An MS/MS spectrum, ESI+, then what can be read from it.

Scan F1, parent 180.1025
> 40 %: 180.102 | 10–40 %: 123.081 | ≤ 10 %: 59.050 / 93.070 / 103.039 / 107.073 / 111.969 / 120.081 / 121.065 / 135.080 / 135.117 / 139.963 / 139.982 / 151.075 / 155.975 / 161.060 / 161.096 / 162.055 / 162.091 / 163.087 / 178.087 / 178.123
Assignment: The ion is C10H14NO2+. Elutes at 1.6 min.
Peak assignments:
- 180.102 C10H14NO2+ precursor
- 135.080 C9H11O+ loss of CH3NO
- 123.081 C8H11O+ loss of C2H3NO
- 121.065 C8H9O+ loss of C2H5NO
- 59.050 C3H7O+

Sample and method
Listed for the study as a whole: Synechococcus, environmental samples
Acquired on: Q Exactive HF-X
Preparation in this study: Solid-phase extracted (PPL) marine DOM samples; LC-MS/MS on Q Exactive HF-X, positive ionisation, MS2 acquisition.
This injection: method: positive mode, MS2, Q Exactive HF-X
Dataset: DOM Interlab-LCMS 2021 - lab 18
Keywords: DOM, Interlab LCMS
MassIVE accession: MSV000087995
